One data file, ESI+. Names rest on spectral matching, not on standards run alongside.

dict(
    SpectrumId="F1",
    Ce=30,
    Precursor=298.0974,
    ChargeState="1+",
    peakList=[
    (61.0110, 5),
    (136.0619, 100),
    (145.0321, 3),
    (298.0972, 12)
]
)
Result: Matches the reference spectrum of 5'-methylthioadenosine. Formula C11H15N5O3S, ion [M+H]+, structure CSCC1OC(n2cnc3c(N)ncnc32)C(O)C1O. (5-deoxyribonucleosides). Elutes at 2.1 min.
Fragment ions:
61.0110 C2H5S+
136.0619 C5H6N5+ protonated adenine
145.0321 C6H9O2S+
298.0972 precursor

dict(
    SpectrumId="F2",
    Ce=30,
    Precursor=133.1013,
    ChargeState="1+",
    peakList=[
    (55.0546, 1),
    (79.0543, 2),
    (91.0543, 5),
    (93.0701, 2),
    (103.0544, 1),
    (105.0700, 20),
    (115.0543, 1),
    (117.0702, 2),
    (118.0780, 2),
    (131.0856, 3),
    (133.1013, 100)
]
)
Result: Composition C10H13+; not identified further. Confidence 1.00. Elutes at 2.1 min.
Fragment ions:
55.0546 C4H7+ loss of C6H6
79.0543 C6H7+ loss of C4H6
91.0543 C7H7+ loss of C3H6
93.0701 C7H9+ loss of C3H4
103.0544 C8H7+ loss of C2H6
105.0700 C8H9+ loss of C2H4
117.0702 C9H9+ loss of CH4
118.0780 C9H10+•
133.1013 precursor

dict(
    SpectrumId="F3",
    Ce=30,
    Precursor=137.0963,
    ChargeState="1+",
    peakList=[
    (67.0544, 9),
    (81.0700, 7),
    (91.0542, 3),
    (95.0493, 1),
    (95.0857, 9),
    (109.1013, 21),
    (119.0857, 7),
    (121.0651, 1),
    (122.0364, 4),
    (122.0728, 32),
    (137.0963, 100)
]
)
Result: Composition C9H13O+; not identified further. Confidence 1.00. Elutes at 2.2 min.
Fragment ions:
67.0544 C5H7+ loss of C4H6O
81.0700 C6H9+ loss of C3H4O
91.0542 C7H7+ loss of C2H6O
95.0857 C7H11+ loss of C2H2O
109.1013 C8H13+ loss of CO
119.0857 C9H11+ loss of H2O
121.0651 C8H9O+ loss of CH4
122.0728 C8H10O+•
137.0963 precursor

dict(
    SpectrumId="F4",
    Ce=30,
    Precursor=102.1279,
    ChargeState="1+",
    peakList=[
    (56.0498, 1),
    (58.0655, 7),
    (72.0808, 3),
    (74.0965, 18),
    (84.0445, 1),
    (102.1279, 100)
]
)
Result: Likely formula C6H15N ([M+H]+, ion C6H16N+). Class: Organonitrogen compounds. Confidence 0.92. Elutes at 2.2 min.
Fragment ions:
58.0655 C3H8N+ loss of C3H8
72.0808 C4H10N+ loss of C2H6
74.0965 C4H12N+ loss of C2H4
102.1279 precursor
Candidates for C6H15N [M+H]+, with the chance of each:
Triethylamine, CCN(CC)CC (45%)
other (55%)

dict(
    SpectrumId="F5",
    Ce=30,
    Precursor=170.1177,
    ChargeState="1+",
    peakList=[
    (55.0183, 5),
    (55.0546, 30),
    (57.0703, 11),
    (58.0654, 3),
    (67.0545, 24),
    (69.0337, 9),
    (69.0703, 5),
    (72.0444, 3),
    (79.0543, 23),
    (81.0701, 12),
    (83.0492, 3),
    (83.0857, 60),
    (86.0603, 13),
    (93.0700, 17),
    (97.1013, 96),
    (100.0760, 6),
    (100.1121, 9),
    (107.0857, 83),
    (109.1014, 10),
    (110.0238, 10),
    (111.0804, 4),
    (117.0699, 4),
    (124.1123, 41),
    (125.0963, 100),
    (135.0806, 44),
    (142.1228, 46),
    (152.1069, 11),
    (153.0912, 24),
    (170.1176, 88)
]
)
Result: Composition C9H16NO2+; not identified further. Confidence 1.00. Elutes at 2.2 min.
Fragment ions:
55.0183 C3H3O+
55.0546 C4H7+
57.0703 C4H9+
67.0545 C5H7+
69.0337 C4H5O+
69.0703 C5H9+
79.0543 C6H7+ loss of C3H9NO2
81.0701 C6H9+ loss of C3H7NO2
83.0857 C6H11+ loss of C3H5NO2
86.0603 C4H8NO+ loss of C5H8O
93.0700 C7H9+ loss of C2H7NO2
97.1013 C7H13+ loss of C2H3NO2
100.0760 C5H10NO+ loss of C4H6O
100.1121 C6H14N+ loss of C3H2O2
107.0857 C8H11+ loss of CH5NO2
109.1014 C8H13+ loss of CH3NO2
111.0804 C7H11O+ loss of C2H5NO
124.1123 C8H14N+ loss of CH2O2
125.0963 C8H13O+ loss of CH3NO
135.0806 C9H11O+ loss of H2O + NH3
142.1228 C8H16NO+ loss of CO
152.1069 C9H14NO+ loss of H2O
153.0912 C9H13O2+ loss of NH3
170.1176 precursor

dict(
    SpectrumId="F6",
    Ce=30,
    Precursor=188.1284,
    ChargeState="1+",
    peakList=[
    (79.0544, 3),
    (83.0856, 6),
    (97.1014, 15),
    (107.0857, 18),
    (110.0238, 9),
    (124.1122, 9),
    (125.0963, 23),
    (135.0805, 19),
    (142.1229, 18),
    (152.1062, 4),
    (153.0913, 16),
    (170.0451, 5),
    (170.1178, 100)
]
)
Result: Likely formula C9H17NO3 ([M+H]+, ion C9H18NO3+). Class: Fatty Acyls. Confidence 0.97. Elutes at 2.2 min.
Fragment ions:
83.0856 C6H11+
97.1014 C7H13+ loss of C2H5NO3
107.0857 C8H11+ loss of CH7NO3
124.1122 C8H14N+ loss of CH2O2 + H2O
125.0963 C8H13O+ loss of CH5NO2
135.0805 C9H11O+ loss of 2 H2O + NH3
142.1229 C8H16NO+ loss of CH2O2
153.0913 C9H13O2+ loss of H2O + NH3
170.1178 C9H16NO2+ loss of H2O
Candidates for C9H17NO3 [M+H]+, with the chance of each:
9-amino-9-oxononanoic acid, NC(=O)CCCCCCCC(=O)O (35%)
8-amino-7-oxononanoic acid, CC(N)C(=O)CCCCCC(=O)O (7%)
8-amino-2-methyl-8-oxooctanoic acid, CC(CCCCCC(N)=O)C(=O)O (5%)
other (53%)

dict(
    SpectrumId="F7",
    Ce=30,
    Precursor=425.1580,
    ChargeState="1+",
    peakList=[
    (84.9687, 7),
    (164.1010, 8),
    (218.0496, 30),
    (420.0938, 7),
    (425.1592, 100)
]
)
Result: Likely formula C19H30O8 ([M+K]+, ion C19H30KO8+). Another ion of the same compound would help confirm this. Confidence 0.92. Elutes at 2.2 min.
Fragment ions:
84.9687 CH2KO2+
218.0496 C14H11K+•
425.1592 precursor

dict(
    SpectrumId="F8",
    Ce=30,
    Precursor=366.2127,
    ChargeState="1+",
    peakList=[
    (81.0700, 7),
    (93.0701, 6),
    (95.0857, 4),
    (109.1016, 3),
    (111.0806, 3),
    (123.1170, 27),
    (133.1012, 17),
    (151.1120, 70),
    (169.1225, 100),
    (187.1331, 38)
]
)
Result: Likely formula C16H28O8 ([M+NH4]+, ion C16H32NO8+). Confidence 0.99. Elutes at 2.2 min.
Fragment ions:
81.0700 C6H9+
93.0701 C7H9+
95.0857 C7H11+
123.1170 C9H15+
133.1012 C10H13+
151.1120 C10H15O+
169.1225 C10H17O2+
187.1331 C10H19O3+

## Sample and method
Sample origin: Arabidopsis thaliana
MS platform: Thermo Q Exactive HF hybrid Orbitrap
Method: HILIC amide, positive mode
Material: plant tissue
Dataset: Arabidopsis Nit1 knockout metabolomics
Repository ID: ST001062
